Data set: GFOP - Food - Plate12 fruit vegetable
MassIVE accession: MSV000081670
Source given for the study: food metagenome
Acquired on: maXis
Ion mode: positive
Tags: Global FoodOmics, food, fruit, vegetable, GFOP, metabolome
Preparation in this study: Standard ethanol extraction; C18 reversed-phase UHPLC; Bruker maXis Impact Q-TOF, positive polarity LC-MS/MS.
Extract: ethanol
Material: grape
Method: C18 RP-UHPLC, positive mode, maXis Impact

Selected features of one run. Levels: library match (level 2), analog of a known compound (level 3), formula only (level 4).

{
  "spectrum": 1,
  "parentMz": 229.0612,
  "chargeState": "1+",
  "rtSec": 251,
  "msms": [[79.055,1],[93.070,2],[105.068,2],[107.087,2],[109.058,1],[121.099,3],[125.098,2],[128.049,16,"C9H6N+"],[129.050,2],[135.082,2],[155.061,100,"C10H7N2+ (C2H2O3 lost)"],[156.045,47,"C10H6NO+ (C2H3NO2 lost)"],[157.047,4],[157.072,1],[167.066,2],[183.056,71,"C11H7N2O+ (CH2O2 lost)"],[184.058,7],[185.076,3],[201.067,73,"C11H9N2O2+ (CO lost)"],[202.070,4],[211.047,7],[229.061,9,"precursor"]]
}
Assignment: Ion C12H9N2O3+, likely [M+H]+ of C12H8N2O3; structure open. (p = 0.95).
Ranked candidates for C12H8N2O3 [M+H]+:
  6-Hydroxy-beta-carboline-1-carboxylic acid, O=C(O)c1nccc2c1[nH]c1ccc(O)cc12: 8%
  1-hydroxy-9H-pyrido[3,4-b]indole-3-carboxylic acid, O=C(O)c1cc2c([nH]c3ccccc32)c(O)n1: 6%
  something else: 86%

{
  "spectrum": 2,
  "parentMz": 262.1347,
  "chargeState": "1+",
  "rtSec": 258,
  "msms": [[154.065,1],[169.076,2,"C11H9N2+ (C6H7N lost)"],[181.077,6,"C12H9N2+ (C5H7N lost)"],[182.084,3,"C12H10N2+•"],[183.092,1,"C12H11N2+ (C5H5N lost)"],[193.076,3,"C13H9N2+ (C4H7N lost)"],[206.085,1],[207.092,3,"C14H11N2+ (C3H5N lost)"],[208.100,8,"C14H12N2+•"],[209.103,2],[220.087,4,"C14H10N3+ (C3H6 lost)"],[221.096,4,"C14H11N3+•"],[222.115,1],[233.096,2],[234.103,2,"C15H12N3+ (C2H4 lost)"],[243.093,1],[244.100,1],[245.108,19,"C17H13N2+ (NH3 lost)"],[246.112,4],[247.111,1],[262.134,100,"precursor"]]
}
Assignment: Ion C17H16N3+, likely [M+H]+ of C17H15N3; structure open. (p = 0.78).
Ranked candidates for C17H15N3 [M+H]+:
  4-cyclopropyl-4,11-dihydro-1H-pyrimido[4,5-a]carbazole, C1=NC(C2CC2)c2ccc3c([nH]c4ccccc43)c2N1: 7%
  C=CCC1(CCC#N)c2cccnc2-c2ncccc21 (in silico): 4%
  something else: 89%

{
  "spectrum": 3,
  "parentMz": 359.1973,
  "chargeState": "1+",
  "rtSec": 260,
  "msms": [[109.100,13,"C8H13+"],[119.086,11,"C9H11+"],[130.066,15],[144.081,100,"C10H10N+"],[145.083,11],[146.059,14],[147.118,10],[168.082,25,"C12H10N+"],[169.086,10],[180.082,56,"C13H10N+"],[181.083,11],[182.092,9],[188.071,13,"C11H10NO2+"],[196.074,18,"C10H12O4+•"],[213.079,11,"C13H11NO2+•"],[260.144,12,"C19H18N+ (CH9NO4 lost)"],[278.153,17,"C16H22O4+•"],[282.151,20],[286.182,46,"C18H24NO2+ (C2H3NO2 lost)"],[287.180,9],[295.071,16],[296.164,26,"C19H22NO2+ (CH5NO2 lost)"],[297.082,12],[298.180,14,"C19H24NO2+ (CH3NO2 lost)"],[306.150,12,"C20H20NO2+ (2 H2O + NH3 lost)"],[324.161,34,"C20H22NO3+ (H2O + NH3 lost)"],[342.171,54,"C20H24NO4+ (NH3 lost)"],[343.174,13]]
}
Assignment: Ion formula C20H27N2O4+; adduct and structure open. (p = 0.98)

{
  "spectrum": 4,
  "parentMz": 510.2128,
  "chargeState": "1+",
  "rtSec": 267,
  "msms": [[121.065,24,"C8H9O+"],[133.085,3],[136.077,4],[137.060,12,"C8H9O2+"],[145.029,11,"C9H5O2+"],[147.044,6,"C9H7O2+"],[149.059,4,"C9H9O2+"],[151.078,3],[175.039,6,"C10H7O3+"],[177.055,100,"C10H9O3+"],[178.058,11],[192.066,8,"C10H10NO3+"],[201.055,27,"C12H9O3+"],[213.055,3],[249.109,3],[287.126,4],[293.081,3],[305.081,5,"C19H13O4+"],[312.126,14],[313.128,6],[314.136,9],[315.142,3],[325.106,11],[326.112,3],[337.110,4],[355.120,6],[462.191,6,"C27H28NO6+ (CH4O2 lost)"],[492.200,5]]
}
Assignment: Ion formula C28H32NO8+; adduct and structure open. Class: Lignan glycosides. (p = 1.00)

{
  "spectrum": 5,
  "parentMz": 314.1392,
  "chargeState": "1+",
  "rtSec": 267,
  "msms": [[89.040,2,"C7H5+"],[91.055,3],[93.071,6,"C7H9+"],[95.049,1,"C6H7O+ (*c1ccc(O)cc1)"],[103.055,10,"C8H7+"],[105.046,3],[117.033,16,"C8H5O+"],[118.037,2],[121.065,71,"C8H9O+ (*CCc1ccc(O)cc1)"],[122.069,6],[134.037,2],[135.044,1],[145.029,78,"C9H5O2+"],[146.032,6],[149.060,16,"C9H9O2+ (*C=Cc1ccc(O)c(OC)c1)"],[150.064,2],[177.055,100,"C10H9O3+ feruloyl acylium"],[178.059,10],[179.060,1],[194.082,2,"C10H12NO3+ (*NC(=O)C=Cc1ccc(O)c(OC)c1)"],[314.139,3,"precursor"]]
}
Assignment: Putatively feruloyltyramine (C18H19NO4, [M+H]+): c1cc(C=CC(=O)NCCc2ccc(O)cc2)cc(OC)c1O. (Benzenoids / Phenols)

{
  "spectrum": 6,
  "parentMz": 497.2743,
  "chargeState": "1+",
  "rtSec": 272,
  "msms": [[93.071,33,"C7H9+"],[95.086,30,"C7H11+"],[105.071,39],[107.086,37,"C8H11+"],[109.102,27,"C8H13+"],[119.086,43,"C9H11+"],[121.101,41,"C9H13+"],[131.086,33,"C10H11+"],[133.101,64,"C10H13+"],[135.081,33,"C9H11O+"],[135.117,29,"C10H15+"],[145.102,60,"C11H13+"],[147.117,59,"C11H15+"],[157.100,28],[159.118,77,"C12H15+"],[161.097,36,"C11H13O+"],[161.132,37],[171.117,25,"C13H15+"],[173.133,31,"C13H17+"],[177.128,38,"C12H17O+"],[185.133,27,"C14H17+"],[187.148,45,"C14H19+"],[189.165,25,"C14H21+"],[203.180,36,"C15H23+"],[253.196,49,"C19H25+"],[271.204,40],[281.191,46],[299.200,100,"C20H27O2+"]]
}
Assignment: Ion formula probably C26H41O9+. (p = 0.69)

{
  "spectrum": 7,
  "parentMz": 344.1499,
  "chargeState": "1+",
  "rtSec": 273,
  "msms": [[81.071,3],[91.055,4],[93.070,5],[107.085,4],[109.103,4],[117.034,15,"C8H5O+"],[119.049,7,"C8H7O+"],[119.087,4],[121.102,9],[123.082,4],[125.097,6],[131.085,4],[133.100,4],[139.110,7],[145.029,85,"C9H5O2+"],[146.032,8],[147.117,4],[149.060,16,"C9H9O2+"],[149.096,6],[151.076,18,"C9H11O2+"],[159.115,3],[177.055,100,"C10H9O3+"],[178.059,10],[185.117,5],[213.067,5],[223.135,5],[275.201,12],[293.211,5]]
}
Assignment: Formula C19H21NO5, ion [M+H]+. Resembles n-feruloyl-3-methoxytyramine (COc1cc(C=CC(O)=NCCc2ccc(O)c(OC)c2)ccc1O) but not peak for peak; possibly an isomer. Class: Phenylpropanoids and polyketides > Cinnamic acids and derivatives.

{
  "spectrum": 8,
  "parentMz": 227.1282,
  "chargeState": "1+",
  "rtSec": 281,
  "msms": [[79.055,8,"C6H7+"],[91.055,19,"C7H7+"],[93.072,7],[95.050,9,"C6H7O+"],[95.087,7],[105.070,22,"C8H9+"],[107.086,44,"C8H11+"],[108.088,5],[109.066,6,"C7H9O+"],[109.101,7,"C8H13+"],[117.069,5],[119.086,100,"C9H11+"],[120.088,9],[131.088,13],[133.101,71,"C10H13+ (C2H6O4 lost)"],[134.106,5],[145.102,10,"C11H13+ (CH6O4 lost)"],[161.096,14,"C11H13O+ (CH6O3 lost)"],[163.075,5,"C10H11O2+ (C2H8O2 lost)"],[163.113,15,"C11H15O+ (CH2O2 + H2O lost)"]]
}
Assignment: Ion C12H19O4+, likely [M+H]+ of C12H18O4; structure open. (p = 0.98).
Ranked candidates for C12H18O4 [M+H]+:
  CC1(O)CC2C3COC(O3)C3(C)OC1CC23: 26%
  12-hydroxyjasmonic acid, O=C(O)CC1CCC(=O)C1CC=CCCO: 11%
  CC=CC1=C(C)C(O)C(CO)=C(CO)C1O: 5%
  something else: 58%

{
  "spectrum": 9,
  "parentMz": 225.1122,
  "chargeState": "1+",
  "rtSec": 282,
  "msms": [[91.055,15,"C7H7+"],[93.070,5,"C7H9+"],[95.089,3],[105.070,19,"C8H9+"],[107.085,55,"C8H11+"],[108.088,7],[109.062,4],[117.073,7],[118.078,4],[119.086,100,"C9H11+"],[120.090,10],[121.102,7,"C9H13+"],[131.083,5],[133.065,4,"C9H9O+ (C3H8O3 lost)"],[133.101,57,"C10H13+ (C2H4O4 lost)"],[134.106,4],[137.095,4],[143.089,7],[146.068,4],[161.095,7],[163.112,4,"C11H15O+ (CH2O3 lost)"]]
}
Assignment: Ion C12H17O4+, likely [M+H]+ of C12H16O4; structure open. (p = 0.98).
Ranked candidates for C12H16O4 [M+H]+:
  adamantane-1,3-dicarboxylic acid, O=C(O)C12CC3CC(C1)CC(C(=O)O)(C3)C2: 7%
  CC1OC(=O)C23CC(C)(O)OC2C=CCC13: 6%
  Vibralactone B, CC(C)=CCC12C(=O)OC1CC1(CO)OC12: 4%
  something else: 83%

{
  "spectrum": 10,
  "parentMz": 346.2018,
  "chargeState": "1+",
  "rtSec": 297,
  "msms": [[91.055,22,"C7H7+"],[95.086,7,"C7H11+"],[97.101,5,"C7H13+"],[105.034,27,"C7H5O+"],[107.086,16,"C8H11+"],[109.101,11,"C8H13+"],[119.085,7,"C9H11+"],[121.101,15,"C9H13+"],[122.097,100,"C8H12N+"],[123.099,16],[125.096,5,"C8H13O+"],[131.088,8],[133.100,11],[135.117,11,"C10H15+"],[140.107,7,"C8H14NO+"],[147.117,9,"C11H15+"],[149.098,6],[149.131,8],[155.107,13,"C9H15O2+"],[173.118,13,"C9H17O3+"],[195.137,8],[224.166,45,"C13H22NO2+"],[225.168,9],[244.136,10],[262.146,7],[275.201,11,"C18H27O2+ (C2HNO2 lost)"],[277.217,13],[346.202,91,"precursor"]]
}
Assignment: Ion formula C20H28NO4+; adduct and structure open. Class: Benzene and substituted derivatives. (p = 1.00)

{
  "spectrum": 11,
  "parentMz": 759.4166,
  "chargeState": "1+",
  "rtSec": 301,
  "msms": [[85.029,27,"C4H5O2+"],[107.086,17,"C8H11+"],[109.102,26,"C8H13+"],[111.045,19,"C6H7O2+"],[121.101,19,"C9H13+"],[129.055,63,"C6H9O3+"],[133.101,23,"C10H13+"],[135.117,29,"C10H15+"],[145.101,25,"C11H13+"],[147.066,52,"C6H11O4+"],[147.116,27,"C11H15+"],[149.133,28,"C11H17+"],[159.117,26,"C12H15+"],[161.133,33,"C12H17+"],[173.133,22,"C13H17+"],[175.148,38,"C13H19+"],[187.148,21,"C14H19+"],[189.164,20,"C14H21+"],[201.164,32],[213.164,25,"C16H21+"],[229.196,17,"C17H25+"],[239.092,29,"C12H15O5+"],[269.227,100,"C20H29+"],[270.231,22],[271.243,24,"C20H31+"],[275.112,17,"C12H19O7+"],[287.237,60,"C20H31O+"],[293.124,20]]
}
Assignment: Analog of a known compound (CC1OC(OC2C(CO)OC(OC3CCC4(C)C5CCC(C)(C(CO)OC6OC(CO)C(O)C(O)C6O)CC5=CCC4C3(C)C)C(O)C2O)C(O)C(O)C1O); mass difference -34.0055, -H2O2. So [M+H]+ of C38H62O15. The link is tentative.

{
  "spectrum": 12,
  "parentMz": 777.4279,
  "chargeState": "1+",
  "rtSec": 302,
  "msms": [[85.029,29,"C4H5O2+"],[107.086,18,"C8H11+"],[109.102,23,"C8H13+"],[119.087,19,"C9H11+"],[121.101,22,"C9H13+"],[129.055,72,"C6H9O3+"],[133.102,23,"C10H13+"],[135.117,28,"C10H15+"],[145.101,21,"C11H13+"],[147.066,60,"C6H11O4+"],[147.117,33,"C11H15+"],[149.133,37,"C11H17+"],[159.117,27,"C12H15+"],[161.133,32,"C12H17+"],[163.149,18,"C12H19+"],[173.133,20,"C13H17+"],[175.149,34,"C13H19+"],[187.149,20,"C14H19+"],[189.164,24,"C14H21+"],[201.164,30,"C15H21+"],[213.165,25,"C16H21+"],[239.092,28,"C12H15O5+"],[269.227,100,"C20H29+"],[270.231,23],[271.242,38,"C20H31+"],[275.113,20,"C12H19O7+"],[287.237,47,"C20H31O+"],[293.124,18,"C12H21O8+"]]
}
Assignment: Ion C38H65O16+, likely [M+H]+ of C38H64O16; structure open. (p = 0.95)

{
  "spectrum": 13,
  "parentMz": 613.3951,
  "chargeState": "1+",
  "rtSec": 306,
  "msms": [[113.096,11,"C7H13O+"],[131.087,9,"C10H11+"],[133.102,9,"C10H13+"],[134.059,10],[147.117,9,"C11H15+"],[149.133,9,"C11H17+"],[159.116,9],[165.093,9],[177.067,8],[179.081,22],[213.164,45,"C16H21+"],[214.167,10],[227.179,9,"C17H23+"],[231.137,9],[241.082,10],[255.176,14,"C18H23O+"],[273.185,100,"C18H25O2+"],[274.189,20],[289.215,13],[291.196,54,"C18H27O3+"],[292.198,14],[351.213,10],[379.301,9],[397.310,36],[415.322,52,"C27H43O3+"],[416.323,15],[433.334,13,"C27H45O4+"],[541.291,12]]
}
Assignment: Ion formula C33H57O10+; adduct and structure open. (p = 0.93)

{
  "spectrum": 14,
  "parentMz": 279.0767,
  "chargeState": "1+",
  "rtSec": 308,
  "msms": [[178.066,2],[205.076,100,"C14H9N2+ (C2H2O3 lost)"],[206.079,14],[207.083,1],[233.071,64,"C15H9N2O+ (CH2O2 lost)"],[234.075,9],[251.082,27,"C15H11N2O2+ (CO lost)"],[252.084,3],[261.066,2],[279.077,4,"precursor"]]
}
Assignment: Ion C16H11N2O3+, likely [M+H]+ of C16H10N2O3; structure open. (p = 0.99).
Ranked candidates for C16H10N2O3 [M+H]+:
  1-(furan-3-yl)-9H-pyrido[3,4-b]indole-3-carboxylic acid, O=C(O)c1cc2c([nH]c3ccccc32)c(-c2ccoc2)n1: 17%
  Dehydroxymethylflazine, O=C(O)c1cc2c([nH]c3ccccc32)c(-c2ccco2)n1: 15%
  something else: 68%

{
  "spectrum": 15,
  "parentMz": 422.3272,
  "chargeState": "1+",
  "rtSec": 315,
  "msms": [[95.087,2],[104.107,6,"C5H14NO+"],[105.071,1],[107.086,2],[113.060,100,"C6H9O2+"],[114.063,7],[119.085,2],[121.101,4,"C9H13+"],[133.103,3],[135.117,2],[141.055,10,"C7H9O3+"],[142.062,5],[143.070,4,"C7H11O3+"],[145.101,2],[147.117,3],[159.118,2],[161.134,2],[183.103,2],[189.163,2],[200.128,2],[201.136,2],[209.119,4],[227.179,2],[277.181,8,"C17H25O3+"],[345.243,16,"C22H33O3+ (C3H11NO lost)"],[346.246,3],[363.254,2],[422.326,40,"precursor"]]
}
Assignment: Ion formula C25H44NO4+; adduct and structure open. Class: Prenol lipids. (p = 0.99)

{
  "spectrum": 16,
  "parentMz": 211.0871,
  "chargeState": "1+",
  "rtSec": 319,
  "msms": [[115.054,4],[139.052,1],[140.050,4],[142.066,1],[166.065,5,"C12H8N+ (CH3NO lost)"],[167.060,13,"C11H7N2+ (C2H4O lost)"],[168.069,6],[169.077,99,"C11H9N2+ (C2H2O lost)"],[170.079,9],[183.054,1],[185.071,7,"C11H9N2O+ (C2H2 lost)"],[186.074,2],[192.068,7],[193.076,92,"C13H9N2+ (H2O lost)"],[194.079,11],[211.087,100,"precursor"]]
}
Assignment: C13H10N2O, seen as [M+H]+. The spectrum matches 1-acetyl beta carboline, CC(=O)c1nccc2c1[nH]c1ccccc12 (MSI level 2). (Alkaloids and derivatives / Harmala alkaloids)

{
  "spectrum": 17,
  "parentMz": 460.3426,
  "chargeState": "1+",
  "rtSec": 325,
  "msms": [[91.055,1],[93.071,4],[96.081,5,"C6H10N+"],[121.101,2],[124.112,100,"C8H14N+"],[125.117,13],[140.106,5,"C8H14NO+"],[142.123,57,"C8H16NO+"],[143.126,5],[149.134,1],[189.163,2],[238.144,14,"C13H20NO3+"],[239.150,8],[240.154,1],[442.332,6,"C28H44NO3+ (H2O lost)"],[443.336,2],[460.343,77,"precursor"]]
}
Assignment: Ion formula C28H46NO4+; adduct and structure open. (p = 0.98)

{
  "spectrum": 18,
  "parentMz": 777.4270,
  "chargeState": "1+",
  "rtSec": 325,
  "msms": [[85.029,24,"C4H5O2+"],[95.086,19,"C7H11+"],[109.102,20,"C8H13+"],[121.102,23],[125.096,19,"C8H13O+"],[129.056,50,"C6H9O3+"],[135.116,26,"C10H15+"],[145.101,24,"C11H13+"],[147.066,49,"C6H11O4+"],[147.116,22],[149.132,89,"C11H17+"],[151.111,45],[159.118,18,"C12H15+"],[161.134,32],[163.149,25,"C12H19+"],[173.132,24,"C13H17+"],[175.151,23],[187.149,17,"C14H19+"],[199.148,18],[201.165,25,"C15H21+"],[213.164,40,"C16H21+"],[239.093,27,"C12H15O5+"],[269.227,100,"C20H29+"],[270.229,25],[287.237,79,"C20H31O+"],[288.241,18],[293.124,22,"C12H21O8+"],[305.250,38]]
}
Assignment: Ion C38H65O16+, likely [M+H]+ of C38H64O16; structure open. (p = 0.93)

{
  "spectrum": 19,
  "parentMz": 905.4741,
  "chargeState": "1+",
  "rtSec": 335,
  "msms": [[85.029,19,"C4H5O2+"],[109.102,13,"C8H13+"],[111.044,30,"C6H7O2+"],[127.039,12,"C6H7O3+"],[129.055,84,"C6H9O3+"],[145.050,24,"C6H9O4+"],[147.066,100,"C6H11O4+"],[149.133,22,"C11H17+"],[161.133,14,"C12H17+"],[163.061,13,"C6H11O5+"],[163.149,14,"C12H19+"],[175.148,13,"C13H19+"],[201.165,13,"C15H21+"],[215.179,15,"C16H23+"],[239.092,56,"C12H15O5+"],[255.087,15,"C12H15O6+"],[257.102,30,"C12H17O6+"],[269.227,22,"C20H29+"],[271.242,86,"C20H31+"],[272.246,19],[273.098,23,"C12H17O7+"],[275.113,28,"C12H19O7+"],[293.124,53,"C12H21O8+"],[309.119,25,"C12H21O9+"],[381.280,23,"C26H37O2+"],[399.290,34,"C26H39O3+"],[417.300,65,"C26H41O4+"],[418.303,20]]
}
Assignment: Ion formula C44H73O19+; adduct and structure open. (p = 0.98)

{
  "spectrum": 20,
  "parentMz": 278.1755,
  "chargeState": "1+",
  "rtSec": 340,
  "msms": [[89.038,5,"C7H5+"],[94.041,3],[117.033,17],[118.037,3],[122.037,8],[123.045,13,"C7H7O2+"],[136.053,5],[137.060,93,"C8H9O2+"],[138.063,6],[145.029,84,"C9H5O2+"],[149.059,12],[151.077,4],[158.155,9],[163.039,4,"C9H7O3+"],[177.055,100,"C10H9O3+"],[178.060,7],[205.039,3],[261.187,5],[278.172,9]]
}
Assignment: Ion formula C16H24NO3+; adduct and structure open. (p = 1.00)

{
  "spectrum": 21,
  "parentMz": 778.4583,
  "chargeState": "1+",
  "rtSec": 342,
  "msms": [[85.029,38,"C4H5O2+"],[107.085,20,"C8H11+"],[109.102,16,"C8H13+"],[111.044,18,"C6H7O2+"],[119.086,15,"C9H11+"],[121.101,18,"C9H13+"],[129.055,100,"C6H9O3+"],[135.117,23,"C10H15+"],[147.065,70,"C6H11O4+"],[147.118,25,"C11H15+"],[149.133,29,"C11H17+"],[153.055,20,"C8H9O3+"],[159.117,16,"C12H15+"],[161.133,24,"C12H17+"],[163.061,15,"C6H11O5+"],[163.149,28,"C12H19+"],[175.149,19,"C13H19+"],[201.164,20,"C15H21+"],[215.180,33,"C16H23+"],[239.091,37],[257.101,16],[271.243,75,"C20H31+"],[272.246,16],[275.113,25,"C12H19O7+"],[293.124,26,"C12H21O8+"],[417.300,16,"C26H41O4+"],[507.264,24,"C20H43O14+"],[653.323,17]]
}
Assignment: Ion C38H68NO15+, likely [M+NH4]+ of C38H64O15; structure open. Class: Prenol lipids. (p = 0.99)

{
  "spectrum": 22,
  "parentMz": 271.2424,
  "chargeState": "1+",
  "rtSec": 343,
  "msms": [[81.071,24,"C6H9+"],[91.055,20,"C7H7+"],[93.071,42,"C7H9+"],[95.086,60,"C7H11+"],[105.071,56,"C8H9+"],[107.086,84,"C8H11+"],[109.101,59,"C8H13+"],[119.086,94,"C9H11+"],[121.101,75,"C9H13+"],[123.117,36,"C9H15+"],[131.086,35,"C10H11+"],[133.102,70,"C10H13+"],[135.117,51,"C10H15+"],[145.102,57,"C11H13+"],[147.117,79,"C11H15+"],[149.133,68,"C11H17+"],[159.118,88,"C12H15+"],[161.133,100,"C12H17+"],[163.148,46,"C12H19+"],[173.133,51,"C13H17+ (C7H14 lost)"],[175.149,71,"C13H19+ (C7H12 lost)"],[177.163,21,"C13H21+ (C7H10 lost)"],[187.149,36,"C14H19+ (C6H12 lost)"],[189.163,28,"C14H21+ (C6H10 lost)"],[201.162,55],[215.179,81,"C16H23+ (C4H8 lost)"],[229.198,15],[271.243,79,"precursor"]]
}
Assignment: Ion formula C20H31+; adduct and structure open. (p = 1.00)
